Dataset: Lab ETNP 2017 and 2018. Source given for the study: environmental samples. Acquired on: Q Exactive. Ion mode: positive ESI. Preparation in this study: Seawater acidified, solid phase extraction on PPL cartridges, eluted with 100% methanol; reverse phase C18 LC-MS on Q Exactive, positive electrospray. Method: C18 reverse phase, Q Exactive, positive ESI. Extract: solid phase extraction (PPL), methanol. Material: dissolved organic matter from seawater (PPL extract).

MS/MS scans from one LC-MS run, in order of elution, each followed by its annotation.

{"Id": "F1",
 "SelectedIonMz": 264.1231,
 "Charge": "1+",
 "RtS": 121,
 "peaks": [[84.0445, 2, "C4H6NO+"], [111.0440, 1, "C6H7O2+"], [126.0551, 3, "C6H8NO2+"], [160.1125, 2, "C11H14N+"], [182.0814, 2, "C9H12NO3+"], [196.0973, 2, "C10H14NO3+"], [218.1178, 5, "C13H16NO2+"], [220.1336, 2, "C13H18NO2+"], [222.1123, 1, "C12H16NO3+"], [228.1026, 2, "C14H14NO2+"], [232.1190, 2], [246.1122, 19, "C14H16NO3+"], [246.1333, 2], [264.1236, 100, "precursor"]]}
Annotation: Composition C14H18NO4+; not identified further. Estimated probability 1.00.

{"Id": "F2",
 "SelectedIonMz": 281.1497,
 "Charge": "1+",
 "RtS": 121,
 "peaks": [[122.0712, 1], [123.0791, 5], [127.0391, 1, "C6H7O3+"], [219.1487, 1, "C13H19N2O+"], [221.1280, 1, "C12H17N2O2+"], [235.1085, 1, "C12H15N2O3+"], [235.1453, 1, "C13H19N2O2+"], [245.0902, 1], [245.1288, 22, "C14H17N2O2+"], [249.0882, 1], [263.1026, 4], [263.1385, 23, "C14H19N2O3+"], [264.0866, 1], [281.1496, 100, "precursor"]]}
Annotation: Composition C14H21N2O4+; not identified further. Estimated probability 1.00.

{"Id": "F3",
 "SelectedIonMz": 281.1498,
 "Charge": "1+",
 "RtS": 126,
 "peaks": [[123.0789, 1], [219.1131, 1], [221.0635, 1], [221.0931, 1], [221.1286, 1, "C12H17N2O2+"], [235.1093, 1], [235.1449, 1], [237.1230, 1], [245.1288, 28, "C14H17N2O2+"], [263.1049, 2], [263.1389, 21, "C14H19N2O3+"], [264.0859, 1], [264.1236, 1, "C14H18NO4+"], [281.1496, 100, "precursor"]]}
Annotation: Composition C14H21N2O4+; not identified further. Estimated probability 0.99.
Chance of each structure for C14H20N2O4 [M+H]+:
- NCCCC(NC(Cc1ccccc1)C(=O)O)C(=O)O 0.16
- 2,5-bis(propylamino)terephthalic acid, CCCNc1cc(C(=O)O)c(NCCC)cc1C(=O)O 0.09
- something else 0.75

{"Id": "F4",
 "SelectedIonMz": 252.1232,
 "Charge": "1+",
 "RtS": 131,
 "peaks": [[104.1070, 2], [162.0914, 3], [164.1430, 3], [178.0866, 3, "C10H12NO2+"], [190.0859, 2, "C11H12NO2+"], [192.0655, 2, "C10H10NO3+"], [206.0814, 7], [206.1183, 4, "C12H16NO2+"], [216.1024, 3, "C13H14NO2+"], [220.0608, 2], [220.0973, 4], [234.0794, 4], [234.1127, 100, "C13H16NO3+"], [252.1234, 33, "precursor"]]}
Annotation: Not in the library, but it fragments like a known compound (CCCNc1c(O)cccc1C(=O)O) offset by +56.0262 = +C3H4O. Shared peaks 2, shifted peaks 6. Ion C13H18NO4+, neutral C13H17NO4. The scaffold is a hypothesis.

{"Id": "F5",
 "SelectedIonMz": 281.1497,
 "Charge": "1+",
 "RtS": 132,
 "peaks": [[122.0709, 1], [165.1134, 1], [207.1122, 1, "C11H15N2O2+"], [219.1139, 1], [221.1268, 1], [235.1074, 2, "C12H15N2O3+"], [237.1221, 1], [245.1288, 24, "C14H17N2O2+"], [249.0870, 1], [263.1037, 3], [263.1391, 21, "C14H19N2O3+"], [264.0866, 1], [264.1235, 2, "C14H18NO4+"], [281.1498, 100, "precursor"]]}
Annotation: Composition C14H21N2O4+; not identified further. Estimated probability 0.99.
Chance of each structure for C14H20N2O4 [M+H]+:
- NCCCC(NC(Cc1ccccc1)C(=O)O)C(=O)O 0.16
- 2,5-bis(propylamino)terephthalic acid, CCCNc1cc(C(=O)O)c(NCCC)cc1C(=O)O 0.09
- something else 0.75

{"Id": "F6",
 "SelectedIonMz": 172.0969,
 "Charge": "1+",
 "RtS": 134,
 "peaks": [[85.0649, 9, "C5H9O+"], [95.0492, 9, "C6H7O+"], [96.0444, 64, "C5H6NO+"], [98.0601, 8, "C5H8NO+"], [110.0600, 9, "C6H8NO+"], [112.0757, 21, "C6H10NO+"], [113.0597, 52, "C6H9O2+"], [125.9611, 4], [130.0862, 7, "C6H12NO2+"], [130.9665, 3], [131.0703, 4, "C6H11O3+"], [148.9771, 15], [154.0863, 28, "C8H12NO2+"], [172.0970, 100, "precursor"]]}
Annotation: Composition C8H14NO3+; not identified further. Estimated probability 0.99.

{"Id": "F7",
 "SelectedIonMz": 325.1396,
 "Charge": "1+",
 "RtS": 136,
 "peaks": [[219.1142, 4], [231.1137, 6, "C13H15N2O2+"], [247.1087, 5, "C13H15N2O3+"], [257.0919, 4, "C14H13N2O3+"], [262.1071, 5, "C14H16NO4+"], [263.1404, 4, "C14H19N2O3+"], [275.1023, 13, "C14H15N2O4+"], [279.1337, 8, "C14H19N2O4+"], [289.1186, 11, "C15H17N2O4+"], [293.1134, 8, "C14H17N2O5+"], [307.0922, 7], [307.1287, 56, "C15H19N2O5+"], [308.1158, 7], [325.1405, 100, "precursor"]]}
Annotation: Ion C15H21N2O6+, likely [M+H]+ of C15H20N2O6; structure open. Estimated probability 0.73.

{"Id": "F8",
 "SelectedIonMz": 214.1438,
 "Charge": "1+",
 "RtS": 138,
 "peaks": [[88.0395, 4, "C3H6NO2+"], [95.0493, 8, "C6H7O+"], [119.0857, 22, "C9H11+"], [133.1012, 11, "C10H13+"], [136.1122, 31, "C9H14N+"], [140.0707, 4, "C7H10NO2+"], [141.0006, 14], [142.0864, 7, "C7H12NO2+"], [154.1227, 16, "C9H16NO+"], [158.0271, 8], [178.1227, 5, "C11H16NO+"], [196.0238, 4], [196.1332, 27, "C11H18NO2+"], [214.1439, 100, "precursor"]]}
Annotation: Composition C11H20NO3+; not identified further. Estimated probability 1.00.

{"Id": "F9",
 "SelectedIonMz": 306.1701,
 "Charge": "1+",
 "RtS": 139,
 "peaks": [[83.0731, 1], [84.0810, 1, "C5H10N+"], [96.0808, 7, "C6H10N+"], [114.0555, 1, "C5H8NO2+"], [157.1016, 1, "C12H13+"], [228.1378, 1, "C15H18NO+"], [242.1194, 1], [265.1184, 1], [274.1439, 7, "C16H20NO3+"], [284.0423, 1], [288.1282, 2], [288.1600, 2, "C17H22NO3+"], [289.1201, 1], [306.1706, 100, "precursor"]]}
Annotation: Ion C17H24NO4+, likely [M+H]+ of C17H23NO4; structure open. Estimated probability 0.79.

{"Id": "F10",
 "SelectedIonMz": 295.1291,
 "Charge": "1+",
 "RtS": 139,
 "peaks": [[188.1072, 4, "C12H14NO+"], [189.0915, 6, "C12H13O2+"], [195.0766, 4, "C9H11N2O3+"], [207.1135, 4, "C11H15N2O2+"], [217.0977, 8, "C12H13N2O2+"], [219.0577, 7], [233.1281, 13, "C13H17N2O2+"], [235.1080, 6, "C12H15N2O3+"], [249.1238, 8, "C13H17N2O3+"], [263.1029, 25, "C13H15N2O4+"], [277.1185, 40, "C14H17N2O4+"], [277.1487, 4], [278.1035, 6, "C14H16NO5+"], [295.1297, 100, "precursor"]]}
Annotation: Composition C14H19N2O5+; not identified further. Estimated probability 1.00.

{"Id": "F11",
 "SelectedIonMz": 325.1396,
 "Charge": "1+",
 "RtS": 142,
 "peaks": [[231.1132, 6, "C13H15N2O2+"], [247.1090, 8, "C13H15N2O3+"], [261.1222, 5], [262.1082, 5, "C14H16NO4+"], [275.1031, 15, "C14H15N2O4+"], [279.0963, 5], [279.1344, 5, "C14H19N2O4+"], [289.1182, 11, "C15H17N2O4+"], [293.1138, 7, "C14H17N2O5+"], [307.0923, 7], [307.1290, 55, "C15H19N2O5+"], [307.1658, 4], [308.1137, 10, "C15H18NO6+"], [325.1403, 100, "precursor"]]}
Annotation: Ion C15H21N2O6+, likely [M+H]+ of C15H20N2O6; structure open. Estimated probability 0.74.

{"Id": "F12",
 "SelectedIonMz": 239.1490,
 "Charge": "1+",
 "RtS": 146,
 "peaks": [[89.0598, 100, "C4H9O2+"], [105.0702, 2], [107.0702, 4], [114.0664, 3], [126.0914, 7], [133.0860, 40, "C6H13O3+"], [151.0969, 3], [177.1134, 3], [177.1390, 2], [203.1182, 2], [207.0769, 2], [221.0953, 2], [221.1301, 4]]}
Annotation: Composition C10H23O6+; not identified further. Possibly formed in the source. Estimated probability 1.00.

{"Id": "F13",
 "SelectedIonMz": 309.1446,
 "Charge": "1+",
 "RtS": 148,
 "peaks": [[81.0702, 4, "C6H9+"], [101.0420, 3], [123.1167, 4, "C9H15+"], [147.0918, 4, "C9H11N2+"], [245.1308, 3], [246.1132, 3, "C14H16NO3+"], [263.1026, 4, "C13H15N2O4+"], [263.1392, 7, "C14H19N2O3+"], [264.1230, 3, "C14H18NO4+"], [273.1223, 5, "C15H17N2O3+"], [291.0999, 9], [291.1348, 24, "C15H19N2O4+"], [292.1193, 6, "C15H18NO5+"], [309.1462, 100, "precursor"]]}
Annotation: Composition C15H21N2O5+; not identified further. Estimated probability 0.98.

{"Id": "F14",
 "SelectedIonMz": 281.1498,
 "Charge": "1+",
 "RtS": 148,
 "peaks": [[124.0758, 6, "C7H10NO+"], [136.0622, 6], [162.0411, 4], [176.1073, 3, "C11H14NO+"], [193.1340, 7, "C11H17N2O+"], [207.1129, 3, "C11H15N2O2+"], [219.1501, 4, "C13H19N2O+"], [235.1440, 4, "C13H19N2O2+"], [237.1238, 4, "C12H17N2O3+"], [245.1286, 6, "C14H17N2O2+"], [249.1237, 3, "C13H17N2O3+"], [263.1035, 5], [263.1394, 18, "C14H19N2O3+"], [281.1508, 100, "precursor"]]}
Annotation: Composition C14H21N2O4+; not identified further. Estimated probability 0.97.

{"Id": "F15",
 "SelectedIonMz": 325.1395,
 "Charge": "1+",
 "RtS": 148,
 "peaks": [[193.1416, 7], [219.1493, 6, "C13H19N2O+"], [220.0969, 6, "C12H14NO3+"], [262.1084, 8, "C14H16NO4+"], [263.1393, 8, "C14H19N2O3+"], [265.1179, 7, "C13H17N2O4+"], [279.1371, 10], [281.1509, 7, "C14H21N2O4+"], [289.1187, 11, "C15H17N2O4+"], [293.1138, 13, "C14H17N2O5+"], [307.0917, 7], [307.1290, 35, "C15H19N2O5+"], [308.1120, 14, "C15H18NO6+"], [325.1407, 100, "precursor"]]}
Annotation: Composition C15H21N2O6+; not identified further. Estimated probability 0.99.

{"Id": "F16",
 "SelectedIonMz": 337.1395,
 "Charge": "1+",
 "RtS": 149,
 "peaks": [[83.0495, 4, "C5H7O+"], [99.0443, 4, "C5H7O2+"], [159.0648, 3, "C7H11O4+"], [247.1443, 4, "C14H19N2O2+"], [274.1065, 4, "C15H16NO4+"], [277.1177, 5, "C14H17N2O4+"], [291.1333, 9, "C15H19N2O4+"], [296.1133, 4, "C14H18NO6+"], [305.1133, 7, "C15H17N2O5+"], [319.0923, 5], [319.1292, 25, "C16H19N2O5+"], [319.1635, 4], [320.1135, 9, "C16H18NO6+"], [337.1401, 100, "precursor"]]}
Annotation: Ion C16H21N2O6+, likely [M+H]+ of C16H20N2O6; structure open. Estimated probability 0.75.

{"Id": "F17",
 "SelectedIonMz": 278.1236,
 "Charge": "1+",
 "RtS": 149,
 "peaks": [[98.0601, 4], [103.0392, 2], [126.0549, 3], [148.0968, 2], [158.0814, 100, "C7H12NO3+"], [204.0867, 8, "C8H14NO5+"], [260.1286, 2]]}
Annotation: Ion C11H20NO7+, likely [M+H]+ of C11H19NO7; structure open. Estimated probability 0.97.

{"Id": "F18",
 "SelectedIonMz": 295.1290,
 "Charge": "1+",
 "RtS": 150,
 "peaks": [[152.0706, 7, "C8H10NO2+"], [215.0818, 3, "C12H11N2O2+"], [219.0564, 5], [231.1132, 40, "C13H15N2O2+"], [233.0921, 3, "C12H13N2O3+"], [233.1297, 3], [249.1239, 6, "C13H17N2O3+"], [259.1093, 7], [263.1031, 3, "C13H15N2O4+"], [277.0825, 5], [277.1185, 45, "C14H17N2O4+"], [277.1525, 2], [278.1027, 5, "C14H16NO5+"], [295.1295, 100, "precursor"]]}
Annotation: Composition C14H19N2O5+; not identified further. Estimated probability 1.00.

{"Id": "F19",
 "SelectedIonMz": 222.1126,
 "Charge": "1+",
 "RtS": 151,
 "peaks": [[147.0679, 15, "C9H9NO+•"], [148.0757, 4], [160.0759, 2], [161.0837, 10], [176.1071, 71, "C11H14NO+"], [178.1226, 2], [189.0787, 3], [204.1021, 100, "C12H14NO2+"], [222.1128, 83, "precursor"]]}
Annotation: Composition C12H16NO3+; not identified further. Estimated probability 1.00.

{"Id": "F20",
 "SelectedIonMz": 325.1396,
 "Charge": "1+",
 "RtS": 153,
 "peaks": [[235.1449, 9, "C13H19N2O2+"], [261.1228, 8, "C14H17N2O3+"], [262.1080, 8, "C14H16NO4+"], [265.1185, 7, "C13H17N2O4+"], [275.1025, 6, "C14H15N2O4+"], [279.1347, 26, "C14H19N2O4+"], [280.1206, 6], [289.1165, 11], [293.1132, 14, "C14H17N2O5+"], [307.0909, 8], [307.1294, 46, "C15H19N2O5+"], [307.1670, 6], [308.1100, 10], [325.1406, 100, "precursor"]]}
Annotation: Composition C15H21N2O6+; not identified further. Estimated probability 0.99.

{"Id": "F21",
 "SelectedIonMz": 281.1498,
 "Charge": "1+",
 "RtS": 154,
 "peaks": [[111.0441, 2, "C6H7O2+"], [124.0760, 3, "C7H10NO+"], [165.1274, 2, "C11H17O+"], [195.1128, 2, "C10H15N2O2+"], [208.1341, 4, "C12H18NO2+"], [217.1335, 2, "C13H17N2O+"], [220.1344, 3, "C13H18NO2+"], [235.1450, 2, "C13H19N2O2+"], [237.1238, 2, "C12H17N2O3+"], [245.1289, 22, "C14H17N2O2+"], [263.1033, 4], [263.1389, 25, "C14H19N2O3+"], [264.1233, 3, "C14H18NO4+"], [281.1499, 100, "precursor"]]}
Annotation: Composition C14H21N2O4+; not identified further. Estimated probability 1.00.

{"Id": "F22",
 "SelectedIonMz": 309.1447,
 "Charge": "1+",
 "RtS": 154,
 "peaks": [[88.0759, 3, "C4H10NO+"], [147.0920, 5, "C9H11N2+"], [223.1086, 4, "C11H15N2O3+"], [247.1445, 4, "C14H19N2O2+"], [249.1248, 3], [259.1078, 5, "C14H15N2O3+"], [263.1025, 4, "C13H15N2O4+"], [273.1230, 4, "C15H17N2O3+"], [277.1190, 5, "C14H17N2O4+"], [291.0982, 10], [291.1346, 25, "C15H19N2O4+"], [291.1686, 2], [292.1194, 5, "C15H18NO5+"], [309.1459, 100, "precursor"]]}
Annotation: Composition C15H21N2O5+; not identified further. Estimated probability 0.98.

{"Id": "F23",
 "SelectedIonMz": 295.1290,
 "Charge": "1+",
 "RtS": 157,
 "peaks": [[205.0983, 9], [215.0820, 12, "C12H11N2O2+"], [219.0575, 6], [231.1139, 26, "C13H15N2O2+"], [233.0923, 15, "C12H13N2O3+"], [233.1293, 5, "C13H17N2O2+"], [249.1239, 10, "C13H17N2O3+"], [259.0717, 6], [259.1078, 6, "C14H15N2O3+"], [263.1027, 5, "C13H15N2O4+"], [277.0816, 6], [277.1186, 40, "C14H17N2O4+"], [277.1545, 4], [295.1293, 100, "precursor"]]}
Annotation: Composition C14H19N2O5+; not identified further. Estimated probability 1.00.

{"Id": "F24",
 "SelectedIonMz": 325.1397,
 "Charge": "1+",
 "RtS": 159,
 "peaks": [[122.0713, 22], [123.0794, 11], [140.0710, 9, "C7H10NO2+"], [247.1075, 5, "C13H15N2O3+"], [261.1227, 6, "C14H17N2O3+"], [262.1077, 6, "C14H16NO4+"], [275.1032, 9, "C14H15N2O4+"], [279.1342, 9, "C14H19N2O4+"], [289.1184, 18, "C15H17N2O4+"], [293.1137, 8, "C14H17N2O5+"], [293.1612, 38], [307.1290, 53, "C15H19N2O5+"], [308.1138, 11, "C15H18NO6+"], [325.1405, 100, "precursor"]]}
Annotation: Composition C15H21N2O6+; not identified further. Estimated probability 0.99.

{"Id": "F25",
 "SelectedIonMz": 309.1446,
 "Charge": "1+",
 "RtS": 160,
 "peaks": [[235.1072, 3, "C12H15N2O3+"], [246.1123, 4, "C14H16NO3+"], [247.1448, 4, "C14H19N2O2+"], [249.1252, 3], [263.1024, 4, "C13H15N2O4+"], [263.1390, 7, "C14H19N2O3+"], [265.1193, 3, "C13H17N2O4+"], [273.1244, 6, "C15H17N2O3+"], [274.1073, 3, "C15H16NO4+"], [277.1184, 5, "C14H17N2O4+"], [291.0983, 7], [291.1345, 20, "C15H19N2O4+"], [292.1190, 7, "C15H18NO5+"], [309.1454, 100, "precursor"]]}
Annotation: Composition C15H21N2O5+; not identified further. Estimated probability 1.00.

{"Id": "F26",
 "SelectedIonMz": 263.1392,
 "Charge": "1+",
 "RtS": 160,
 "peaks": [[127.0393, 2, "C6H7O3+"], [135.0440, 1, "C8H7O2+"], [201.1389, 2, "C13H17N2+"], [203.1184, 4, "C12H15N2O+"], [217.0973, 3, "C12H13N2O2+"], [217.1335, 4, "C13H17N2O+"], [227.0819, 4], [228.1019, 1, "C14H14NO2+"], [231.1132, 5, "C13H15N2O2+"], [233.1279, 2, "C13H17N2O2+"], [235.1442, 2, "C13H19N2O2+"], [245.0926, 12], [245.1290, 13, "C14H17N2O2+"], [263.1398, 100, "precursor"]]}
Annotation: Composition C14H19N2O3+; not identified further. Estimated probability 0.99.

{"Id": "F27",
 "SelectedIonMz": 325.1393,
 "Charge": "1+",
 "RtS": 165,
 "peaks": [[123.0800, 7, "C8H11O+"], [140.0706, 6, "C7H10NO2+"], [261.1221, 7], [262.1082, 7, "C14H16NO4+"], [279.1338, 12, "C14H19N2O4+"], [280.1184, 8, "C14H18NO5+"], [289.1180, 13, "C15H17N2O4+"], [293.1129, 13, "C14H17N2O5+"], [293.1627, 12], [307.0917, 6], [307.1290, 48, "C15H19N2O5+"], [307.1660, 6], [308.1118, 12, "C15H18NO6+"], [325.1403, 100, "precursor"]]}
Annotation: Ion C15H21N2O6+, likely [M+H]+ of C15H20N2O6; structure open. Estimated probability 0.71.

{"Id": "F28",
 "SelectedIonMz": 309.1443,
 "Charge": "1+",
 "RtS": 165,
 "peaks": [[124.0758, 4, "C7H10NO+"], [223.1070, 6, "C11H15N2O3+"], [246.1129, 5, "C14H16NO3+"], [247.1450, 7, "C14H19N2O2+"], [249.1240, 5, "C13H17N2O3+"], [263.1393, 7, "C14H19N2O3+"], [264.1240, 4, "C14H18NO4+"], [273.1217, 4], [277.1186, 6, "C14H17N2O4+"], [291.0979, 11], [291.1344, 30, "C15H19N2O4+"], [292.1171, 6, "C15H18NO5+"], [292.1554, 4], [309.1454, 100, "precursor"]]}
Annotation: Composition C15H21N2O5+; not identified further. Estimated probability 0.99.

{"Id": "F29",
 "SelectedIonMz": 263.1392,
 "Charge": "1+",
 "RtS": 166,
 "peaks": [[147.0804, 2, "C10H11O+"], [176.1073, 3, "C11H14NO+"], [200.1069, 2, "C13H14NO+"], [202.1230, 2, "C13H16NO+"], [203.0833, 1], [203.1187, 2, "C12H15N2O+"], [227.0826, 2], [227.1176, 6, "C14H15N2O+"], [231.1132, 12, "C13H15N2O2+"], [245.0930, 4], [245.1289, 14, "C14H17N2O2+"], [246.1133, 1, "C14H16NO3+"], [246.1493, 3], [263.1401, 100, "precursor"]]}
Annotation: Composition C14H19N2O3+; not identified further. Estimated probability 0.99.

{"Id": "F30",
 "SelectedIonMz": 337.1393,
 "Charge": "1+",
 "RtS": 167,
 "peaks": [[81.0339, 7, "C5H5O+"], [81.0701, 6, "C6H9+"], [87.0442, 6, "C4H7O2+"], [97.0650, 7, "C6H9O+"], [99.0806, 6, "C6H11O+"], [115.0756, 8, "C6H11O2+"], [277.1180, 8, "C14H17N2O4+"], [287.1032, 6, "C15H15N2O4+"], [291.1328, 10, "C15H19N2O4+"], [305.1135, 11, "C15H17N2O5+"], [319.1291, 30, "C16H19N2O5+"], [319.1652, 6], [320.1145, 9, "C16H18NO6+"], [337.1403, 100, "precursor"]]}
Annotation: Composition C16H21N2O6+; not identified further. Estimated probability 0.95.

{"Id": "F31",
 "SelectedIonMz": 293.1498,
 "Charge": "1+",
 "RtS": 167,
 "peaks": [[157.0865, 2, "C8H13O3+"], [216.1242, 2], [231.1503, 2, "C14H19N2O+"], [233.0930, 3, "C12H13N2O3+"], [233.1288, 2, "C13H17N2O2+"], [245.1288, 3, "C14H17N2O2+"], [247.1102, 3], [247.1463, 3], [252.1245, 2], [261.1230, 4, "C14H17N2O3+"], [263.1399, 2, "C14H19N2O3+"], [275.1037, 4], [275.1390, 25, "C15H19N2O3+"], [293.1511, 100, "precursor"]]}
Annotation: Composition C15H21N2O4+; not identified further. Possibly formed in the source. Estimated probability 0.98.

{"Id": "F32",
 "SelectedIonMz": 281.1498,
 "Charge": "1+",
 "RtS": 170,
 "peaks": [[147.0913, 5, "C9H11N2+"], [165.1024, 4, "C9H13N2O+"], [203.1196, 4], [207.1133, 2, "C11H15N2O2+"], [219.1493, 2, "C13H19N2O+"], [231.1139, 6, "C13H15N2O2+"], [235.1071, 2, "C12H15N2O3+"], [235.1457, 3], [249.0876, 3], [249.1246, 4, "C13H17N2O3+"], [263.1050, 4], [263.1394, 32, "C14H19N2O3+"], [264.1237, 3, "C14H18NO4+"], [281.1508, 100, "precursor"]]}
Annotation: Composition C14H21N2O4+; not identified further. Estimated probability 0.96.

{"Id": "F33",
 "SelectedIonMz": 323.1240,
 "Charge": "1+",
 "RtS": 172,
 "peaks": [[245.1286, 4, "C14H17N2O2+"], [255.0769, 5, "C14H11N2O3+"], [259.0727, 5, "C13H11N2O4+"], [261.1234, 4, "C14H17N2O3+"], [273.0904, 8], [273.1216, 8], [277.1185, 8, "C14H17N2O4+"], [277.1558, 3], [287.1031, 21, "C15H15N2O4+"], [291.0982, 50, "C14H15N2O5+"], [291.1336, 5], [305.1134, 32, "C15H17N2O5+"], [305.1500, 12], [323.1238, 100, "precursor"]]}
Annotation: Best ion formula, uncertain: C15H19N2O6+. Estimated probability 0.53.
